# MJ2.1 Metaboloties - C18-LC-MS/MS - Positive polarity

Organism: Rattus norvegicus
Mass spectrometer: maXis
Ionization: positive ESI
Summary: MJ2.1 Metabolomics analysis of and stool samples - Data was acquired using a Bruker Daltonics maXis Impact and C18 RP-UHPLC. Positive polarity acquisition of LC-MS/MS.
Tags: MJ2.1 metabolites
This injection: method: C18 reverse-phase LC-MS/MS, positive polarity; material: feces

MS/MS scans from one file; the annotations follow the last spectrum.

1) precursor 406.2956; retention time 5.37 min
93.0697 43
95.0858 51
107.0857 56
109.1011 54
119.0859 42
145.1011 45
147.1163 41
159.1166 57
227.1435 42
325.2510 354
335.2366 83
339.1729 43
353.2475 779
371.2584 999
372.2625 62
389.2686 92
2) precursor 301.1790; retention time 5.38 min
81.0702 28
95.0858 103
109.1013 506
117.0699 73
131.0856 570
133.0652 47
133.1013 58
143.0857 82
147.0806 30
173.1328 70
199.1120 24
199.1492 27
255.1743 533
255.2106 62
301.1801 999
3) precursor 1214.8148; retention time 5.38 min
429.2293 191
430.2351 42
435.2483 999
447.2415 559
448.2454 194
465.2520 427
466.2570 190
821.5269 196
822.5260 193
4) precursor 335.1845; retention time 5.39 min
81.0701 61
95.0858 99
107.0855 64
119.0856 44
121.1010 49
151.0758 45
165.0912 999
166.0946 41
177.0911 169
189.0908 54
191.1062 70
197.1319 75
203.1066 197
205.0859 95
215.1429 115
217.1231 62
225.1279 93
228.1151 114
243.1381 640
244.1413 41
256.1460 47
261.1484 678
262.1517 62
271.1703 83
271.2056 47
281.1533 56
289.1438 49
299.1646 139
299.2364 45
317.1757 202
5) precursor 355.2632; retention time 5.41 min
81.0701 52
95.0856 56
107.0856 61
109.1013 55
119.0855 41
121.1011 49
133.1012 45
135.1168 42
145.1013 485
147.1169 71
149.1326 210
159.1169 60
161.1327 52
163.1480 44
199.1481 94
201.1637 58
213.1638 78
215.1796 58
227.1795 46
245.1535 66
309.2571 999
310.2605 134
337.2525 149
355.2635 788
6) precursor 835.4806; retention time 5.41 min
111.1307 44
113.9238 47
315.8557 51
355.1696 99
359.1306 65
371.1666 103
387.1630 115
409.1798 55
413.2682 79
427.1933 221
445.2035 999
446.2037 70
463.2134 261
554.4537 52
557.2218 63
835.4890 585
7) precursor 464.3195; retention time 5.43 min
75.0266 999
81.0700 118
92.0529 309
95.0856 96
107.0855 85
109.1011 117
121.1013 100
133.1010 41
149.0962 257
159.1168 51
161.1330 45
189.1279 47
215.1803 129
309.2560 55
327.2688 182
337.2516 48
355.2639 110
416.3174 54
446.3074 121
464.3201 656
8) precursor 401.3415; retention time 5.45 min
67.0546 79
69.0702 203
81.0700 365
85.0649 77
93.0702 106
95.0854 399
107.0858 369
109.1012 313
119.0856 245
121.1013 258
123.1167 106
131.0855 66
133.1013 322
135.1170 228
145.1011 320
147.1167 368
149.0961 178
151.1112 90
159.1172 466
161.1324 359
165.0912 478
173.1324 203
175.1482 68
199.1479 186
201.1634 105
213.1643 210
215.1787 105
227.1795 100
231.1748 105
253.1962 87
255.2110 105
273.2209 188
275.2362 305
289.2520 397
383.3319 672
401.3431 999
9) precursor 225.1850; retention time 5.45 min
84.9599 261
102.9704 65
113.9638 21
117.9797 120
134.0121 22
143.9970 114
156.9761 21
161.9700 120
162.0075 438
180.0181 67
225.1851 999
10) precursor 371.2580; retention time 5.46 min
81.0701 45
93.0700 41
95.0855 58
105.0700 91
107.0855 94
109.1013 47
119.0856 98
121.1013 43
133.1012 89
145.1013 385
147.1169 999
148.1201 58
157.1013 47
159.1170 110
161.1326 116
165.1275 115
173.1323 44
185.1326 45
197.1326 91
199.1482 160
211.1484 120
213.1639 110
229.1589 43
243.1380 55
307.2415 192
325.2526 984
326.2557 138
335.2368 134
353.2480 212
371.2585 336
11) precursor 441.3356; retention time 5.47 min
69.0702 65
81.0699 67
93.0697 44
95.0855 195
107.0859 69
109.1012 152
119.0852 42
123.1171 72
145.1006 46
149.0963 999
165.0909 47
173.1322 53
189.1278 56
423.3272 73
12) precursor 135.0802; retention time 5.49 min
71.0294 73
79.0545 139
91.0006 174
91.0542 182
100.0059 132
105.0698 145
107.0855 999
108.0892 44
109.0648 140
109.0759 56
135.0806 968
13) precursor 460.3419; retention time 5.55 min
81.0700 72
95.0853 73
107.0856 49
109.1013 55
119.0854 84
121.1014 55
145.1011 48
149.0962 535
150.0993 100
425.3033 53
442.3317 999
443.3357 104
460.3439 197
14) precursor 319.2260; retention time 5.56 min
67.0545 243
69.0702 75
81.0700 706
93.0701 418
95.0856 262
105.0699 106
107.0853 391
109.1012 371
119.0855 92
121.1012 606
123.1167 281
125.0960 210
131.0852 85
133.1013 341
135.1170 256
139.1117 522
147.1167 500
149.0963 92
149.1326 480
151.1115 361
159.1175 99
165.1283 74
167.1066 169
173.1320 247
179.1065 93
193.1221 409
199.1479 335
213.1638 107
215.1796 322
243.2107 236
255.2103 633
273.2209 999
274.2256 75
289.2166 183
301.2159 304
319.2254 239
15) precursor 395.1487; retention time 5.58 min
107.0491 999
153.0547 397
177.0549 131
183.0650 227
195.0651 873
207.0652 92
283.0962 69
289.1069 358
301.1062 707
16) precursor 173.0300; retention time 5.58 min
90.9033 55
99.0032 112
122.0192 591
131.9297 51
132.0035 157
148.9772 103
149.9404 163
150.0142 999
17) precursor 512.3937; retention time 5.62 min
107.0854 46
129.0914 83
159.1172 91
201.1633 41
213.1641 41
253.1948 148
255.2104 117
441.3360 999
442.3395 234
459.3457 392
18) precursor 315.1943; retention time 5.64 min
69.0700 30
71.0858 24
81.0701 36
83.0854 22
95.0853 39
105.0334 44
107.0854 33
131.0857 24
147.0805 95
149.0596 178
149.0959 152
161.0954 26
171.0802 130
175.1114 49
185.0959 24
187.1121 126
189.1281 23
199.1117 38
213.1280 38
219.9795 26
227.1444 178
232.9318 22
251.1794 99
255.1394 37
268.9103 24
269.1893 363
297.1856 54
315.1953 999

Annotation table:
1 (406.2956): Ion formula C24H40NO4+; adduct and structure open. Likely class: Steroids and steroid derivatives.
Annotated peaks: 93.0697 = C7H9+; 95.0858 = C7H11+; 107.0857 = C8H11+; 109.1011 = C8H13+; 119.0859 = C9H11+; 145.1011 = C11H13+; 147.1163 = C11H15+; 159.1166 = C12H15+; 325.2510 = C23H33O+; 335.2366 = C24H31O+; 353.2475 = C24H33O2+; 371.2584 = C24H35O3+; 389.2686 = C24H37O4+
2 (301.1790): Ion formula C19H25O3+; adduct and structure open. Likely class: Prenol lipids.
Annotated peaks: 81.0702 = C6H9+; 95.0858 = C7H11+; 109.1013 = C8H13+; 117.0699 = C9H9+; 131.0856 = C10H11+; 133.0652 = C9H9O+; 133.1013 = C10H13+; 143.0857 = C11H11+; 147.0806 = C10H11O+; 173.1328 = C13H17+; 199.1120 = C14H15O+; 199.1492 = C15H19+; 255.1743 = C18H23O+; 301.1801 = precursor
3 (1214.8148): Not annotated.
4 (335.1845): Ion formula C19H27O5+; adduct and structure open. Likely class: Benzopyrans. Estimated probability 0.99.
Annotated peaks: 81.0701 = C6H9+; 95.0858 = C7H11+; 107.0855 = C8H11+; 119.0856 = C9H11+; 121.1010 = C9H13+; 151.0758 = C9H11O2+; 165.0912 = C10H13O2+; 177.0911 = C11H13O2+; 189.0908 = C12H13O2+; 191.1062 = C12H15O2+; 197.1319 = C15H17+; 203.1066 = C13H15O2+; 205.0859 = C12H13O3+; 215.1429 = C15H19O+; 217.1231 = C14H17O2+; 225.1279 = C16H17O+; 228.1151 = C15H16O2+•; 243.1381 = C16H19O2+; 261.1484 = C16H21O3+; 271.1703 = C18H23O2+; 281.1533 = C19H21O2+; 289.1438 = C17H21O4+; 299.1646 = C19H23O3+; 317.1757 = C19H25O4+
5 (355.2632): Ion formula C24H35O2+; adduct and structure open. Likely class: Steroids and steroid derivatives.
Annotated peaks: 81.0701 = C6H9+; 95.0856 = C7H11+; 107.0856 = C8H11+; 109.1013 = C8H13+; 119.0855 = C9H11+; 121.1011 = C9H13+; 133.1012 = C10H13+; 135.1168 = C10H15+; 145.1013 = C11H13+; 147.1169 = C11H15+; 149.1326 = C11H17+; 159.1169 = C12H15+; 161.1327 = C12H17+; 163.1480 = C12H19+; 199.1481 = C15H19+; 201.1637 = C15H21+; 213.1638 = C16H21+; 215.1796 = C16H23+; 227.1795 = C17H23+; 245.1535 = C16H21O2+; 309.2571 = C23H33+; 337.2525 = C24H33O+; 355.2635 = precursor
6 (835.4806): Unassigned.
7 (464.3195): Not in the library, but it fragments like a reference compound (CSCCNC1CCC2(C)C(C1)CC(O)C1C2CC(O)C2(C)C(C(C)CCC(=O)O)CCC12) offset by -18.0106 = -H2O. Ion formula C27H46NO3S+. The formula is firmer than the structure.
Annotated peaks: 75.0266 = C3H7S+; 81.0700 = C6H9+; 92.0529 = C3H10NS+; 95.0856 = C7H11+; 107.0855 = C8H11+; 109.1011 = C8H13+; 121.1013 = C9H13+; 133.1010 = C10H13+; 159.1168 = C12H15+; 161.1330 = C12H17+; 337.2516 = C24H33O+; 355.2639 = C24H35O2+; 446.3074 = C27H44NO2S+; 464.3201 = precursor
8 (401.3415): Ion formula C27H45O2+; adduct and structure open. Likely class: Steroids and steroid derivatives. Estimated probability 1.00.
Annotated peaks: 67.0546 = C5H7+; 69.0702 = C5H9+; 81.0700 = C6H9+; 85.0649 = C5H9O+; 93.0702 = C7H9+; 95.0854 = C7H11+; 107.0858 = C8H11+; 109.1012 = C8H13+; 119.0856 = C9H11+; 121.1013 = C9H13+; 123.1167 = C9H15+; 131.0855 = C10H11+; 133.1013 = C10H13+; 135.1170 = C10H15+; 145.1011 = C11H13+; 147.1167 = C11H15+; 149.0961 = C10H13O+; 151.1112 = C10H15O+; 159.1172 = C12H15+; 161.1324 = C12H17+; 165.0912 = C10H13O2+; 173.1324 = C13H17+; 175.1482 = C13H19+; 199.1479 = C15H19+; 201.1634 = C15H21+; 213.1643 = C16H21+; 215.1787 = C16H23+; 227.1795 = C17H23+; 231.1748 = C16H23O+; 255.2110 = C19H27+; 273.2209 = C19H29O+; 275.2362 = C19H31O+; 289.2520 = C20H33O+; 383.3319 = C27H43O+; 401.3431 = precursor
9 (225.1850): Not annotated.
10 (371.2580): Ion formula C24H35O3+; adduct and structure open. Likely class: Steroids and steroid derivatives.
Annotated peaks: 81.0701 = C6H9+; 93.0700 = C7H9+; 95.0855 = C7H11+; 105.0700 = C8H9+; 107.0855 = C8H11+; 109.1013 = C8H13+; 119.0856 = C9H11+; 121.1013 = C9H13+; 133.1012 = C10H13+; 145.1013 = C11H13+; 147.1169 = C11H15+; 157.1013 = C12H13+; 159.1170 = C12H15+; 161.1326 = C12H17+; 165.1275 = C11H17O+; 173.1323 = C13H17+; 185.1326 = C14H17+; 197.1326 = C15H17+; 199.1482 = C15H19+; 211.1484 = C16H19+; 213.1639 = C16H21+; 229.1589 = C16H21O+; 243.1380 = C16H19O2+; 307.2415 = C23H31+; 325.2526 = C23H33O+; 335.2368 = C24H31O+; 353.2480 = C24H33O2+; 371.2585 = precursor
11 (441.3356): Ion formula C29H45O3+; adduct and structure open. Estimated probability 1.00.
Annotated peaks: 69.0702 = C5H9+; 81.0699 = C6H9+; 93.0697 = C7H9+; 95.0855 = C7H11+; 107.0859 = C8H11+; 109.1012 = C8H13+; 119.0852 = C9H11+; 123.1171 = C9H15+; 145.1006 = C11H13+; 149.0963 = C10H13O+; 165.0909 = C10H13O2+; 173.1322 = C13H17+; 189.1278 = C13H17O+; 423.3272 = C29H43O2+
12 (135.0802): Ion C9H11O+, likely [M+H]+ of C9H10O; structure open. Likely class: Benzene and substituted derivatives. Estimated probability 0.96.
Ranked candidates for C9H10O [M+H]+: 2,4-Dimethylbenzaldehyde, Cc1ccc(C=O)c(C)c1, p=22%; 3,4-Dimethylbenzaldehyde, Cc1ccc(C=O)cc1C, p=9%; 3,5-Dimethylbenzaldehyde, Cc1cc(C)cc(C=O)c1, p=5%; 2,3-Dimethylbenzaldehyde, Cc1cccc(C=O)c1C, p=4%; other, p=60%
Annotated peaks: 79.0545 = C6H7+; 91.0542 = C7H7+; 105.0698 = C8H9+; 107.0855 = C8H11+; 109.0648 = C7H9O+; 135.0806 = precursor
13 (460.3419): Ion formula C28H46NO4+; adduct and structure open.
Annotated peaks: 81.0700 = C6H9+; 95.0853 = C7H11+; 107.0856 = C8H11+; 109.1013 = C8H13+; 119.0854 = C9H11+; 121.1014 = C9H13+; 145.1011 = C11H13+; 149.0962 = C10H13O+; 425.3033 = C28H41O3+; 442.3317 = C28H44NO3+; 460.3439 = precursor
14 (319.2260): Ion formula C20H31O3+; adduct and structure open. Likely class: Prenol lipids. Estimated probability 1.00.
Annotated peaks: 67.0545 = C5H7+; 69.0702 = C5H9+; 81.0700 = C6H9+; 93.0701 = C7H9+; 95.0856 = C7H11+; 105.0699 = C8H9+; 107.0853 = C8H11+; 109.1012 = C8H13+; 119.0855 = C9H11+; 121.1012 = C9H13+; 123.1167 = C9H15+; 125.0960 = C8H13O+; 131.0852 = C10H11+; 133.1013 = C10H13+; 135.1170 = C10H15+; 139.1117 = C9H15O+; 147.1167 = C11H15+; 149.0963 = C10H13O+; 149.1326 = C11H17+; 151.1115 = C10H15O+; 159.1175 = C12H15+; 165.1283 = C11H17O+; 167.1066 = C10H15O2+; 173.1320 = C13H17+; 179.1065 = C11H15O2+; 193.1221 = C12H17O2+; 199.1479 = C15H19+; 213.1638 = C16H21+; 215.1796 = C16H23+; 243.2107 = C18H27+; 255.2103 = C19H27+; 273.2209 = C19H29O+; 289.2166 = C19H29O2+; 301.2159 = C20H29O2+; 319.2254 = precursor
15 (395.1487): Ion formula C23H23O6+; adduct and structure open. Estimated probability 1.00.
Annotated peaks: 107.0491 = C7H7O+; 153.0547 = C8H9O3+; 177.0549 = C10H9O3+; 183.0650 = C9H11O4+; 195.0651 = C10H11O4+; 207.0652 = C11H11O4+; 283.0962 = C17H15O4+; 289.1069 = C16H17O5+; 301.1062 = C17H17O5+
16 (173.0300): Unknown.
17 (512.3937): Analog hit: trihydroxycholestanoic acid | CC(CCCC(C)C1CCC2C3C(O)CC4CC(O)CCC4(C)C3CC(O)C12C)C(=O)O | [M+NH4]+ | delta +44.0262 | +C2H4O. Ion C29H54NO6+, neutral C29H50O6. The formula is firmer than the structure.
Annotated peaks: 107.0854 = C8H11+; 159.1172 = C12H15+; 201.1633 = C15H21+; 213.1641 = C16H21+; 253.1948 = C19H25+; 255.2104 = C19H27+; 441.3360 = C29H45O3+; 459.3457 = C29H47O4+
18 (315.1943): Ion formula C20H27O3+; adduct and structure open. Likely class: Prenol lipids. Estimated probability 1.00.
Annotated peaks: 69.0700 = C5H9+; 71.0858 = C5H11+; 81.0701 = C6H9+; 83.0854 = C6H11+; 95.0853 = C7H11+; 105.0334 = C7H5O+; 107.0854 = C8H11+; 131.0857 = C10H11+; 147.0805 = C10H11O+; 149.0596 = C9H9O2+; 149.0959 = C10H13O+; 161.0954 = C11H13O+; 171.0802 = C12H11O+; 175.1114 = C12H15O+; 185.0959 = C13H13O+; 187.1121 = C13H15O+; 189.1281 = C13H17O+; 199.1117 = C14H15O+; 213.1280 = C15H17O+; 251.1794 = C19H23+; 255.1394 = C17H19O2+; 269.1893 = C19H25O+; 297.1856 = C20H25O2+; 315.1953 = precursor
